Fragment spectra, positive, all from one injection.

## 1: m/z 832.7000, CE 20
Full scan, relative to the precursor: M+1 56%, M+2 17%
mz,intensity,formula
127.041,2,
135.120,3,
147.116,6,C11H15+
161.134,6,
189.168,3,
203.184,4,
239.238,2,C16H31O+
243.206,6,
261.257,3,C19H33+
383.274,3,
397.382,100,C29H49+
398.388,35,
401.287,8,
ID: [M+NH4]+, C51H90O7, CC12CCC3C(CC=C4CC(OC5OC(COC(=O)CCCCCCCCCCCCCCC)C(O)C(O)C5O)CCC43C)C1CCC2C(C)CCC(CC)C(C)C, Sitoindoside I [level 2] The spectrum does not place double bonds or branches. Class: Steroids and steroid derivatives. Eluted at 370 s.

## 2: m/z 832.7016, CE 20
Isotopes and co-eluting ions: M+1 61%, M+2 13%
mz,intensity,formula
109.102,6,C8H13+
127.040,6,C6H7O3+
135.119,6,
137.133,3,C10H17+
145.051,3,C6H9O4+
147.120,5,
161.134,7,C12H17+
161.141,3,
162.133,2,
189.173,2,
203.184,3,
215.186,5,
230.207,4,
233.222,5,
239.241,7,
243.211,6,C18H27+
257.241,3,
275.283,2,
299.279,3,
315.164,3,
383.288,3,
384.296,2,
397.382,100,C29H49+
398.390,51,
399.394,5,
401.290,9,C22H41O6+
478.443,2,
ID: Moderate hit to Sitoindoside I, CCCCCCCCCCCCCCCC(=O)OCC1OC(OC2CCC3(C)C(=CCC4C3CCC3(C)C(C(C)CCC(CC)C(C)C)CCC43)C2)C(O)C(O)C1O; C51H90O7 as [M+NH4]+. The formula is firmer than the structure. The spectrum does not place double bonds or branches. Compound class: Steroids and steroid derivatives. Eluted at 375 s.

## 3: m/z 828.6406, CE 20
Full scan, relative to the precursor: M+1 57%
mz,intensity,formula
155.006,2,
161.134,6,C12H17+
235.250,2,
297.245,5,
306.277,4,
395.371,3,
505.393,2,
566.412,2,
687.628,100,C45H83O4+
688.632,47,
689.632,6,
ID: C47H91NO8P+; most likely C47H90NO8P as [M+H]+. No structure assigned. Likely class: Glycerophospholipids. Eluted at 368 s.

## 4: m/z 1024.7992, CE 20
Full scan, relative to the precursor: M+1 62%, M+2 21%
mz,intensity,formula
143.033,3,
165.162,2,
237.210,2,
237.226,4,
239.236,47,C16H31O+
240.231,8,C15H30NO+
240.250,3,
263.245,3,
313.273,20,C19H37O3+
314.269,5,C18H36NO3+
323.260,2,
337.261,10,
337.278,9,
338.281,3,
339.295,3,
397.246,3,
397.260,7,C22H37O6+
415.270,100,C22H39O7+
416.247,3,
416.274,18,
575.502,26,C37H67O4+
576.460,2,
576.515,7,C33H70NO6+
ID: C59H110NO12+; most likely C59H106O12 as [M+NH4]+. No structure assigned. Likely class: Organooxygen compounds. Eluted at 384 s.
Ranked candidates for C59H106O12 [M+NH4]+: CCCCCC=CCC=CCCCCCCCC(=O)OCC(COC1OC(C(=O)O)C(O)C(O)C1OC(=O)CCCCCCCCCCCCCCC)OC(=O)CCCCCCCCCCCCCCC (0.50); CCCCCC=CCC=CCCCCCCCC(=O)OC(COC(=O)CCCCCCCCCCCCCCC)COC1OC(C(=O)O)C(O)C(O)C1OC(=O)CCCCCCCCCCCCCCC (in silico) (0.03); something else (0.47)

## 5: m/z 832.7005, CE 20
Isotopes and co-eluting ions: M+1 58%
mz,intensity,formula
111.120,3,
135.117,3,C10H15+
147.113,2,
147.120,4,
149.133,4,C11H17+
161.140,5,
175.149,3,C13H19+
189.164,3,C14H21+
203.180,3,C15H23+
217.185,3,
217.198,5,
243.212,5,C18H27+
255.203,3,
257.230,3,
315.310,4,
397.382,100,C29H49+
398.387,31,
399.387,2,
401.273,3,
401.295,10,
402.294,3,
ID: Tentative: Sitoindoside I (C51H90O7, [M+NH4]+), C12(C)CCC(OC3OC(COC(=O)CCCCCCCCCCCCCCC)C(O)C(O)C3O)CC1=CCC1C2CCC2(C)C(C(C)CCC(CC)C(C)C)CCC12, or a close isomer. Chain isomers are possible. (Lipids and lipid-like molecules / Steroids and steroid derivatives). Eluted at 373 s.

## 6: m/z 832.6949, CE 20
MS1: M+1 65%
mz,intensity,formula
109.101,2,C8H13+
127.042,3,
135.119,6,C10H15+
145.049,2,C6H9O4+
147.117,11,C11H15+
161.135,10,
163.152,5,
175.153,5,
215.178,4,C16H23+
217.189,3,
229.197,3,C17H25+
239.243,2,
243.217,4,
257.233,2,
261.259,3,C19H33+
287.271,2,C21H35+
383.259,2,
397.382,100,C29H49+
398.385,32,
399.386,5,
401.293,7,
402.285,3,
ID: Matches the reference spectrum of Sitoindoside I. Formula C51H90O7, ion [M+NH4]+, structure O(CC1OC(OC2CCC3(C)C(=CCC4C3CCC3(C)C(C(C)CCC(CC)C(C)C)CCC43)C2)C(O)C(O)C1O)C(=O)CCCCCCCCCCCCCCC. Branching and double-bond position are not determined by this spectrum. Eluted at 369 s.

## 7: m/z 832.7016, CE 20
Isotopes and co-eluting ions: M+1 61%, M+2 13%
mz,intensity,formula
109.101,7,C8H13+
147.113,2,
147.125,6,
161.134,15,C12H17+
173.133,2,
177.164,2,C13H21+
183.225,2,
203.170,6,
217.202,3,
239.240,4,
243.215,7,
248.784,3,
261.265,12,
273.263,10,
287.273,3,C21H35+
301.284,3,
397.317,4,
397.384,100,C29H49+
398.393,54,
398.450,2,
399.341,2,
401.292,7,C22H41O6+
691.621,3,
ID: Tentative: Sitoindoside I (C51H90O7, [M+NH4]+), CCCCCCCCCCCCCCCC(=O)OCC1OC(OC2CCC3(C)C(=CCC4C3CCC3(C)C(C(C)CCC(CC)C(C)C)CCC43)C2)C(O)C(O)C1O, or a close isomer. Chain isomers are possible. Eluted at 375 s.

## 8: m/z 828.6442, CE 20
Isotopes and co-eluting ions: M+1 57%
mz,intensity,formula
191.172,2,
201.161,2,
255.211,4,
306.278,2,
395.367,5,C29H47+
687.551,2,
687.621,100,
688.629,43,
689.629,8,
760.626,3,
828.640,4,precursor
ID: phosphatidylethanolamine; PE 42:2; C47H90NO8P; [M+H]+. Eluted at 365 s.

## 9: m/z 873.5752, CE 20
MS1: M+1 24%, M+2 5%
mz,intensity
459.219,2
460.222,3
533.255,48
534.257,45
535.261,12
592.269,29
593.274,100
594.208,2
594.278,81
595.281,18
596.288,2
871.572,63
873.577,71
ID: No confident match or formula. Eluted at 369 s.

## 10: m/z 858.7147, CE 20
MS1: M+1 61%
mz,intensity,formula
107.084,3,
111.126,5,
121.104,3,
125.133,6,C9H17+
127.040,17,C6H7O3+
135.119,6,
137.128,2,
147.119,7,
158.820,3,
161.132,7,C12H17+
165.160,2,
184.078,9,
189.162,3,
189.174,4,
215.181,2,
243.212,3,
272.236,3,
297.264,5,
301.288,3,
313.299,3,
327.273,4,
383.363,2,
391.281,2,
391.299,4,
394.871,3,
395.362,3,
396.368,5,
397.385,100,C29H49+
398.373,8,
398.394,18,
399.399,5,
409.301,8,
410.316,3,
429.330,2,
430.325,3,
674.598,3,
ID: C53H96NO7+; most likely C53H92O7 as [M+NH4]+. No structure assigned. Likely class: Steroids and steroid derivatives. Eluted at 378 s.
Ranked candidates for C53H92O7 [M+NH4]+: Sitoindoside II, CCCCCCCCC=CCCCCCCCC(=O)OCC1OC(OC2CCC3(C)C(=CCC4C3CCC3(C)C(C(C)CCC(CC)C(C)C)CCC43)C2)C(O)C(O)C1O (0.30); CCCCCCCCCC=CCCCCCCCC(=O)OCC1OC(OC2CCC3(C)C(=CCC4C3CCC3(C)C(C(C)CCC(C)C(C)C)CCC43)C2)C(O)C(O)C1O (0.06); CCCCCCCCCCCCCCCCCCC(=O)OCC1OC(OC2CCC3(C)C(=CCC4C3CCC3(C)C(C(C)C=CC(C)C(C)C)CCC43)C2)C(O)C(O)C1O (0.05); C=C(C)C(CC)CCC(C)C1CCC2C3CC=C4CC(OC5OC(COC(=O)CCCCCCCCCCCCCCCCC)C(O)C(O)C5O)CCC4(C)C3CCC12C (0.05); CC=C(CCC(C)C1CCC2C3CC=C4CC(OC5OC(COC(=O)CCCCCCCCCCCCCCCCC)C(O)C(O)C5O)CCC4(C)C3CCC12C)C(C)C (0.03); something else (0.51)

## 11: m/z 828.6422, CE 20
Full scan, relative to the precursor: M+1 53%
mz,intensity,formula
109.101,3,
111.117,3,
255.211,6,C19H27+
394.386,4,
395.364,4,
687.506,4,
687.620,100,
688.629,47,
689.603,4,
689.627,9,
828.649,6,precursor
ID: [M+H]+ of PE 42:2, C47H90NO8P (rule-based lipid annotation). Eluted at 367 s.

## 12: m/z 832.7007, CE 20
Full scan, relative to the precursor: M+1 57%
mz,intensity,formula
109.102,3,C8H13+
127.039,2,C6H7O3+
135.118,5,C10H15+
147.119,6,
149.132,3,C11H17+
161.135,10,
175.139,3,
175.152,4,
203.183,3,
215.182,2,C16H23+
257.234,3,
261.256,4,C19H33+
315.308,3,C23H39+
383.280,6,C22H39O5+
397.381,100,C29H49+
398.384,32,
399.390,3,
401.286,7,
402.297,2,
ID: Sitoindoside I, C51H90O7, [M+NH4]+, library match (level 2). SMILES CCCCCCCCCCCCCCCC(=O)OCC1OC(OC2CCC3(C)C(=CCC4C3CCC3(C)C(C(C)CCC(CC)C(C)C)CCC43)C2)C(O)C(O)C1O The spectrum does not place double bonds or branches. Eluted at 372 s.

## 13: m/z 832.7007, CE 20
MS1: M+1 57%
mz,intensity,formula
127.042,4,
135.119,4,
147.118,6,C11H15+
149.134,3,C11H17+
161.136,10,
175.149,5,C13H19+
189.161,3,
203.182,3,
229.197,2,C17H25+
239.232,3,
243.214,5,
257.230,5,
261.261,2,
275.277,2,
287.282,3,
315.308,3,C23H39+
383.290,2,
397.384,100,C29H49+
398.384,34,
399.391,3,
401.287,11,
402.301,3,
ID: Neutral formula C51H90O7 ([M+NH4]+); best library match Sitoindoside I, SMILES CCCCCCCCCCCCCCCC(=O)OCC1OC(OC2CCC3(C)C(=CCC4C3CCC3(C)C(C(C)CCC(CC)C(C)C)CCC43)C2)C(O)C(O)C1O. Chain isomers are possible. Eluted at 371 s.

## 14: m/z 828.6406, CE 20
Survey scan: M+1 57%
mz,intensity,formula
123.118,2,
147.107,11,
151.150,4,
163.152,3,
201.164,3,
631.628,2,
687.622,100,
688.595,20,
688.627,25,
688.655,12,
689.619,10,C41H86O5P+
689.654,5,
828.652,6,precursor
ID: C47H91NO8P+; most likely C47H90NO8P as [M+H]+. No structure assigned. Likely class: Glycerophospholipids. Eluted at 369 s.

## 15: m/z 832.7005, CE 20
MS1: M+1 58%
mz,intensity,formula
109.102,2,C8H13+
127.040,8,C6H7O3+
135.120,4,
147.120,5,
149.136,2,
161.135,7,
162.140,3,
175.150,5,C13H19+
203.175,2,
203.187,2,
215.185,3,
239.244,3,
257.232,2,
261.260,2,C19H33+
285.253,2,
315.312,3,
397.384,100,C29H49+
398.386,31,
399.369,3,
401.287,7,
ID: Level 2: Sitoindoside I | C51H90O7 | [M+NH4]+ | CCCCCCCCCCCCCCCC(=O)OCC1OC(OC2CCC3(C)C(=CCC4C3CCC3(C)C(C(C)CCC(CC)C(C)C)CCC43)C2)C(O)C(O)C1O Chain isomers are possible. Eluted at 373 s.

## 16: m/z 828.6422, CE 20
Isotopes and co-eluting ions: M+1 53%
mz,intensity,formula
109.100,2,
311.266,3,
395.359,13,
395.386,3,
396.367,4,
687.628,100,C45H83O4+
687.708,2,
688.634,37,
688.789,3,
689.609,4,
689.648,5,C45H85O4+
690.639,2,
828.641,7,precursor
ID: phosphatidylethanolamine; PE 42:2; C47H90NO8P; [M+H]+. Sum composition; the individual chains are not resolved. Eluted at 367 s.

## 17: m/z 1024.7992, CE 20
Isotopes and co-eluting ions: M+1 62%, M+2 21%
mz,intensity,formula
143.033,5,C6H7O4+
159.033,5,
221.228,3,
237.227,5,
239.236,42,C16H31O+
240.242,9,
263.241,3,
313.258,8,
313.275,20,C19H37O3+
314.283,2,
323.258,3,
337.275,15,C21H37O3+
338.262,5,
397.253,10,C29H33O+
398.255,3,
415.268,100,
416.269,21,
575.497,21,C37H67O4+
576.487,5,C32H66NO7+
576.510,4,
653.495,6,C38H69O8+
1024.799,12,precursor
ID: C59H110NO12+; most likely C59H106O12 as [M+NH4]+. No structure assigned. Likely class: Organooxygen compounds. Eluted at 383 s.
Ranked candidates for C59H106O12 [M+NH4]+: CCCCCC=CCC=CCCCCCCCC(=O)OCC(COC1OC(C(=O)O)C(O)C(O)C1OC(=O)CCCCCCCCCCCCCCC)OC(=O)CCCCCCCCCCCCCCC (0.50); CCCCCC=CCC=CCCCCCCCC(=O)OC(COC(=O)CCCCCCCCCCCCCCC)COC1OC(C(=O)O)C(O)C(O)C1OC(=O)CCCCCCCCCCCCCCC (in silico) (0.03); something else (0.47)

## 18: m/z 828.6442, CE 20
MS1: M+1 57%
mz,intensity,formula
123.116,2,
133.107,2,
161.130,2,
273.220,3,
395.361,11,
687.625,100,C45H83O4+
688.630,51,
689.635,8,
ID: Lipid: PE 42:2 (C47H90NO8P, [M+H]+). Eluted at 366 s.

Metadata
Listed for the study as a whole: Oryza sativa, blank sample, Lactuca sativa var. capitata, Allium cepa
Acquired on: Waters Xevo G2 Q-Tof
This injection: growth med: soil (promix and vermiculite); tissue: leaf, stem; organism: Glebionis coronaria
Dataset: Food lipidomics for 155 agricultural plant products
